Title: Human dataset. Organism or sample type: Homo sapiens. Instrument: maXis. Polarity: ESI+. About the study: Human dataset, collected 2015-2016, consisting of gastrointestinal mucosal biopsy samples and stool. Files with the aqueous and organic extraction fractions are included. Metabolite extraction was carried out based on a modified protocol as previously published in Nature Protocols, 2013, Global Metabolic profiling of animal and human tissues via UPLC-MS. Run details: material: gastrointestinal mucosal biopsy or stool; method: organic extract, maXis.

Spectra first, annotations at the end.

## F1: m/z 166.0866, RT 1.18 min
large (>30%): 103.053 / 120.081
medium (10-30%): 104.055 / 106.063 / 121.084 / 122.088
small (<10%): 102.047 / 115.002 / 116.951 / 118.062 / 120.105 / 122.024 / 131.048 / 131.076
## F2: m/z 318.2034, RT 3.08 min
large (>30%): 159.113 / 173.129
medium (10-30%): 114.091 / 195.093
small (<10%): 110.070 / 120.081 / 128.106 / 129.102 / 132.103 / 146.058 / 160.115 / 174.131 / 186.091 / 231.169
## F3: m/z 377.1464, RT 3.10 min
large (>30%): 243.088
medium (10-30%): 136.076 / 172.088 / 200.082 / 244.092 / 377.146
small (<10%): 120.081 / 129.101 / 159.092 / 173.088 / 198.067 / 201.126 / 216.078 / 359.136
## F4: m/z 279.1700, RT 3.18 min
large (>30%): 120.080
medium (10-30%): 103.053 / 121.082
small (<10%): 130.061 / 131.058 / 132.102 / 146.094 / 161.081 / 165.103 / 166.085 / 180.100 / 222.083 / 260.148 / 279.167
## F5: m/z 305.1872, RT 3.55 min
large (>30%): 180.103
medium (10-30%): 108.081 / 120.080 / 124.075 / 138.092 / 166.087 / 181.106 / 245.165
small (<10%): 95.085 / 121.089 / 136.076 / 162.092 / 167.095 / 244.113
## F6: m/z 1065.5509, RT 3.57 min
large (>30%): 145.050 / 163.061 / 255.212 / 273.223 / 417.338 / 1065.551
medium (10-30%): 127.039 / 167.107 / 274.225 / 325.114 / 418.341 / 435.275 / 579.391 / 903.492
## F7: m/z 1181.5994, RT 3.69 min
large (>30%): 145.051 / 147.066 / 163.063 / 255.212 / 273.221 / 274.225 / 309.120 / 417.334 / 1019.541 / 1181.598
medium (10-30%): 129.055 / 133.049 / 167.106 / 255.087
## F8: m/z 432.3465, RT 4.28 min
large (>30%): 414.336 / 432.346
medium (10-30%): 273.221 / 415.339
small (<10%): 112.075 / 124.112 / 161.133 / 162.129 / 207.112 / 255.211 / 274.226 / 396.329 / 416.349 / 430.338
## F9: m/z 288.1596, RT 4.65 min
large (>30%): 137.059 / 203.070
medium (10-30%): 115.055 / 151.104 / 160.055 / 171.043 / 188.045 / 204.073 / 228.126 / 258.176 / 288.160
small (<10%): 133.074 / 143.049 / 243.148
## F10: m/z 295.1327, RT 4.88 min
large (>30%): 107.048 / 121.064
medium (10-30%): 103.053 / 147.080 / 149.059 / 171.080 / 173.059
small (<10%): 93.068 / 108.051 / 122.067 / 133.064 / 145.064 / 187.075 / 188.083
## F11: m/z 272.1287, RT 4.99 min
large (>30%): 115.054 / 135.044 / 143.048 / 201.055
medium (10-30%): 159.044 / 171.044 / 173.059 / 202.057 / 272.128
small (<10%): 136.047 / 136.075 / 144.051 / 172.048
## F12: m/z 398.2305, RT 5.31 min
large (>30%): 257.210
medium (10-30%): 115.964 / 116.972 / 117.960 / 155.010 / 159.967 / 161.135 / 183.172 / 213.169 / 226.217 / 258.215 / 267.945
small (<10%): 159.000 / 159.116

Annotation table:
F1 (166.0866): Ion C9H12NO2+, likely [M+H]+ of C9H11NO2; structure open.
Annotated peaks: 103.053: C8H7+; 120.081: C8H10N+; 122.024: C6H4NO2+; 131.048: C9H7O+
Possible structures for C9H11NO2 [M+H]+ (probability): Phenylalanine, NC(Cc1ccccc1)C(=O)O, p=11%; none of these, p=89%
F2 (318.2034): Ion C14H28N3O5+, likely [M+H]+ of C14H27N3O5; structure open. Likely class: Carboxylic acids and derivatives.
Annotated peaks: 110.070: C5H8N3+; 114.091: C6H12NO+; 120.081: C8H10N+; 128.106: C7H14NO+; 129.102: C6H13N2O+; 132.103: C6H14NO2+; 159.113: C7H15N2O2+; 173.129: C8H17N2O2+; 186.091: C12H12NO+; 231.169: C11H23N2O3+
Possible structures for C14H27N3O5 [M+H]+ (probability): Ser-Val-Leu, CC(C)CC(NC(=O)C(NC(=O)C(N)CO)C(C)C)C(=O)O, p=25%; Ser-Val-Ile, CCC(C)C(NC(=O)C(NC(=O)C(N)CO)C(C)C)C(=O)O, p=12%; none of these, p=63%
F3 (377.1464): C17H20N4O6, seen as [M+H]+; assigned to Riboflavin, Cc1cc2nc3c(=O)[nH]c(=O)nc-3n(CC(O)C(O)C(O)CO)c2cc1C. Likely class: Pteridines and derivatives. Confidence 0.91.
Annotated peaks: 120.081: C8H10N+; 129.101: C6H13N2O+; 136.076: C8H10NO+; 159.092: C10H11N2+; 172.088: C10H10N3+; 200.082: C11H10N3O+; 359.136: C17H19N4O5+; 377.146: precursor
Possible structures for C17H20N4O6 [M+H]+ (probability): Riboflavin, Cc1cc2nc3c(=O)[nH]c(=O)nc-3n(CC(O)C(O)C(O)CO)c2cc1C, p=91%; none of these, p=9%
F4 (279.1700): Ion C15H23N2O3+, likely [M+H]+ of C15H22N2O3; structure open.
Annotated peaks: 103.053: C8H7+; 120.080: C8H10N+; 132.102: C6H14NO2+; 165.103: C9H13N2O+; 166.085: C9H12NO2+; 180.100: C10H14NO2+; 279.167: precursor
Possible structures for C15H22N2O3 [M+H]+ (probability): Phenylalanylisoleucine, CCC(C)C(NC(=O)C(N)Cc1ccccc1)C(=O)O, p=6%; H-Phe-Leu-OH, CC(C)CC(NC(=O)C(N)Cc1ccccc1)C(=O)O, p=6%; none of these, p=88%
F5 (305.1872): The ion is C17H25N2O3+. Confidence 0.98.
Annotated peaks: 95.085: C7H11+; 108.081: C7H10N+; 120.080: C8H10N+; 124.075: C7H10NO+; 138.092: C8H12NO+; 162.092: C10H12NO+; 166.087: C9H12NO2+; 180.103: C10H14NO2+; 245.165: C15H21N2O+
F6 (1065.5509): The ion is C51H85O23+. Likely class: Steroids and steroid derivatives. Confidence 1.00.
Annotated peaks: 127.039: C6H7O3+; 145.050: C6H9O4+; 163.061: C6H11O5+; 167.107: C10H15O2+; 255.212: C19H27+; 273.223: C19H29O+; 325.114: C12H21O10+; 417.338: C27H45O3+; 435.275: C25H39O6+; 903.492: C45H75O18+; 1065.551: precursor
F7 (1181.5994): The ion is C56H93O26+. Confidence 0.99.
Annotated peaks: 129.055: C6H9O3+; 133.049: C5H9O4+; 147.066: C6H11O4+; 167.106: C10H15O2+; 255.087: C12H15O6+; 255.212: C19H27+; 273.221: C19H29O+; 309.120: C12H21O9+; 417.334: C27H45O3+; 1019.541: C50H83O21+; 1181.598: precursor
F8 (432.3465): Ion C27H46NO3+, likely [M+H]+ of C27H45NO3; structure open. Confidence 0.92.
Annotated peaks: 112.075: C6H10NO+; 124.112: C8H14N+; 161.133: C12H17+; 255.211: C19H27+; 273.221: C19H29O+; 414.336: C27H44NO2+; 432.346: precursor
Possible structures for C27H45NO3 [M+H]+ (probability): CC1CNC2C(C)C3C(CC4C5CCC6CC(O)CCC6(C)C5CCC43C)OC2(O)C1, p=18%; CC1CNC2(CC1O)OC1CC3C4CCC5CC(O)CCC5(C)C4CCC3(C)C1C2C, p=6%; Peimine, CC1CCC2N(C1)CC1C3CC4C(CC(O)C5CC(O)CCC54C)C3CCC1C2(C)O, p=3%; none of these, p=73%
F9 (288.1596): The ion is C17H22NO3+. Confidence 0.98.
Annotated peaks: 115.055: C9H7+; 137.059: C8H9O2+; 143.049: C10H7O+; 171.043: C11H7O2+; 203.070: C12H11O3+; 288.160: precursor
F10 (295.1327): The ion is C19H19O3+. Confidence 1.00.
Annotated peaks: 103.053: C8H7+; 107.048: C7H7O+; 121.064: C8H9O+; 145.064: C10H9O+; 147.080: C10H11O+; 149.059: C9H9O2+; 171.080: C12H11O+; 173.059: C11H9O2+; 187.075: C12H11O2+
F11 (272.1287): [M+H]+, C16H17NO3, C1Oc2ccc(C=CC=CC(=O)N3CCCC3)cc2O1, Piperyline [level 2] Stereochemistry is not determined.
Annotated peaks: 115.054: C9H7+; 135.044: C8H7O2+; 136.075: C8H10NO+; 143.048: C10H7O+; 159.044: C10H7O2+; 171.044: C11H7O2+; 173.059: C11H9O2+ (piece *C=CC=Cc1ccc2c(c1)OCO2); 201.055: C12H9O3+ (piece *C(=O)C=CC=Cc1ccc2c(c1)OCO2); 272.128: precursor
F12 (398.2305): Fragments are those of a lysophosphatidylethanolamine. Mass fits LPE 12:0, C17H36NO7P, as [M+H]+.
Annotated peaks: 155.010: C3H8O5P+; 159.116: C12H15+; 226.217: C14H28NO+; 257.210: C15H29O3+
